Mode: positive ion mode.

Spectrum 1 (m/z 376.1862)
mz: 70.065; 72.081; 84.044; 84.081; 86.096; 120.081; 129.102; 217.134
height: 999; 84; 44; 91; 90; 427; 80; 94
assignment: C4H8N+; C4H10N+; C4H6NO+; C5H10N+; C5H12N+; C8H10N+; C6H13N2O+; C13H17N2O+
Best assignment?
C19H26N3O5+; most likely C19H25N3O5 as [M+H]+. No structure assigned. (p = 0.98). Eluted at 60 s. CE 50.

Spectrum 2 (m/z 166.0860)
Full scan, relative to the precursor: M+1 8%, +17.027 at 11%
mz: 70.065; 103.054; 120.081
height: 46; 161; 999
assignment: -; C8H7+ (CH5NO2 lost); C8H10N+ (CH2O2 lost)
What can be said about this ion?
C9H11NO2, seen as [M+H]+. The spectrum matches Phenylalanine, c1(CC(N)C(=O)O)ccccc1 (MSI level 2). Compound class: Organic acids and derivatives > Carboxylic acids and derivatives. Eluted at 58 s. CE 50.

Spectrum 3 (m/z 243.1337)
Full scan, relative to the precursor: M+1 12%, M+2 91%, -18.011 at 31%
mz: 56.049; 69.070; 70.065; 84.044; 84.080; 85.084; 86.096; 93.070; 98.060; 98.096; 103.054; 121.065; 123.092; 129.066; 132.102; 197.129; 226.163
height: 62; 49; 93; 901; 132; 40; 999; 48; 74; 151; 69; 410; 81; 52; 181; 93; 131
assignment: C3H6N+; C5H9+; C4H8N+; C4H6NO+; C5H10N+; -; C5H12N+; C7H9+; C5H8NO+; C6H12N+; C8H7+; C8H9O+; C7H11N2+; C5H9N2O2+; C6H14NO2+; C10H17N2O2+ (CH2O2 lost); -
What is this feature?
Composition C11H19N2O4+; not identified further. Likely class: Carboxylic acids and derivatives. (p = 1.00). Eluted at 60 s. CE 50.

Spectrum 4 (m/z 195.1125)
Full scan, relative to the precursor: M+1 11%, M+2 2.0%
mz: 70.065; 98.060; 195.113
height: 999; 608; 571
assignment: C4H8N+; C5H8NO+ (C5H7NO lost); C10H15N2O2+ precursor
What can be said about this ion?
Composition C10H15N2O2+; not identified further. (p = 0.99). Eluted at 57 s. CE 50.

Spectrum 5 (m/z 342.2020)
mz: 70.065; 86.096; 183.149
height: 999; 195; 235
assignment: C4H8N+; C5H12N+; C10H19N2O+
Best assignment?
C16H28N3O5+; most likely C16H27N3O5 as [M+H]+. No structure assigned. (p = 0.98). Eluted at 61 s. CE 50.

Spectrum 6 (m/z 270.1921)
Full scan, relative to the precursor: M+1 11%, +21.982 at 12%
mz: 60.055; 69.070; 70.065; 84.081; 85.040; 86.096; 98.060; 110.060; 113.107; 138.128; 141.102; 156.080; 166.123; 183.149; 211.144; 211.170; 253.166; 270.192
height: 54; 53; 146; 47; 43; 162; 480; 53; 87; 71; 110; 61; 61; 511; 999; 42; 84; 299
assignment: -; C5H9+; C4H8N+; C5H10N+; C3H5N2O+; C5H12N+; C5H8NO+; C6H8NO+; C6H13N2+; C9H16N+; C7H13N2O+; -; C10H16NO+; C10H19N2O+ (C2H5N3O lost); C11H19N2O2+ (CH5N3 lost); -; C12H21N4O2+ (NH3 lost); C12H24N5O2+ precursor
Best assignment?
C12H24N5O2+; most likely C12H23N5O2 as [M+H]+. No structure assigned. Likely class: Carboxylic acids and derivatives. (p = 0.99). Eluted at 57 s. CE 50.
Chance of each structure for C12H23N5O2 [M+H]+: cyclo(L-Leu-Arg), CC(C)CC1NC(=O)C(CCCNC(=N)N)NC1=O 44% | CCC(C)C1NC(=O)C(CCCNC(=N)N)NC1=O (in silico) 7% | other 49%

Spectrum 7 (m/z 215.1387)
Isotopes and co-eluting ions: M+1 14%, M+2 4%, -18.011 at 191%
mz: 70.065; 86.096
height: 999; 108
assignment: C4H8N+ pyrrolinium (proline/pyrrolidine immonium); C5H12N+
Best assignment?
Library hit: H-Pro-Val-OH; C10H18N2O3; [M+H]+; CC(C)C(NC(=O)C1CCCN1)C(=O)O. Class: Organic acids and derivatives / Carboxylic acids and derivatives. Eluted at 58 s. CE 50.

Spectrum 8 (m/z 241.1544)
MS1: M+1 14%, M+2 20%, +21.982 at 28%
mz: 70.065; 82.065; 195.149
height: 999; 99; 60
assignment: C4H8N+; C5H8N+; C11H19N2O+ (CH2O2 lost)
Which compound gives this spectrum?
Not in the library, but it fragments like Pro-ile (CCC(C)C(NC(=O)C1CCCN1)C(=O)O) offset by +12.0000 = +C. That gives C12H20N2O3 ([M+H]+). The formula is firmer than the structure. Eluted at 60 s. CE 50.

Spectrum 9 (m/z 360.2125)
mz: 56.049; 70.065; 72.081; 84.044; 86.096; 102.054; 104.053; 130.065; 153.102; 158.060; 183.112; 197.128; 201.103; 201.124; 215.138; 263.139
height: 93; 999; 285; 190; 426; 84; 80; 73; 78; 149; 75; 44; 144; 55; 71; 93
assignment: C3H6N+; C4H8N+; C4H10N+; C4H6NO+; C5H12N+; C4H8NO2+; -; C9H8N+; C8H13N2O+; C10H8NO+; C9H15N2O2+; C10H17N2O2+; -; C9H17N2O3+; C10H19N2O3+; C14H19N2O3+ (C2H11NO3 lost)
What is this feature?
C16H30N3O6+; most likely C16H29N3O6 as [M+H]+. No structure assigned. (p = 0.92). Eluted at 58 s. CE 50.

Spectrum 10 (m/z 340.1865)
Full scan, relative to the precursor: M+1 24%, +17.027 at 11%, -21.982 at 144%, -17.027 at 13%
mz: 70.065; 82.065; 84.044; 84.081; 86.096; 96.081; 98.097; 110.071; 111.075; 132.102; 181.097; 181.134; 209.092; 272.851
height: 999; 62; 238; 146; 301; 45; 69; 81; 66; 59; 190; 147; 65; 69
assignment: C4H8N+; C5H8N+; C4H6NO+; C5H10N+; C5H12N+; C6H10N+; C6H12N+; C5H8N3+; -; C6H14NO2+; C9H13N2O2+; C10H17N2O+; C10H13N2O3+; -
Annotation?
Composition C16H26N3O5+; not identified further. (p = 0.98). Eluted at 60 s. CE 50.

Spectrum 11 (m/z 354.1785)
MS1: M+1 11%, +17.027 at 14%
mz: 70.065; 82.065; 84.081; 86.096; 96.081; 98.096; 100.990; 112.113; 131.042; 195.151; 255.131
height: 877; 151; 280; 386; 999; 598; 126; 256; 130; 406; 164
assignment: C4H8N+; C5H8N+; C5H10N+; C5H12N+; C6H10N+; C6H12N+; -; C7H14N+; -; C11H24K+; -
What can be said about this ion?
C15H29KN3O4+; most likely C15H29N3O4 as [M+K]+. No structure assigned. Another ion of the same compound would help confirm this. (p = 0.92). Eluted at 58 s. CE 50.

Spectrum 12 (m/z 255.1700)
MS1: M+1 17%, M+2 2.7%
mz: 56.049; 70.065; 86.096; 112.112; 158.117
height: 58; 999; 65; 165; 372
assignment: C3H6N+; C4H8N+; C5H12N+; C7H14N+; C8H16NO2+ (C5H7NO lost)
What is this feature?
C13H23N2O3+; most likely C13H22N2O3 as [M+H]+. No structure assigned. Likely class: Carboxylic acids and derivatives. (p = 0.77). Eluted at 57 s. CE 50.

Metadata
Species: Escherichia coli
Instrument: Thermo Orbitrap Exploris 240
Time: 4 h
Material: culture supernatant
Treatment: untreated growth control
Strain: clinical isolate
Project: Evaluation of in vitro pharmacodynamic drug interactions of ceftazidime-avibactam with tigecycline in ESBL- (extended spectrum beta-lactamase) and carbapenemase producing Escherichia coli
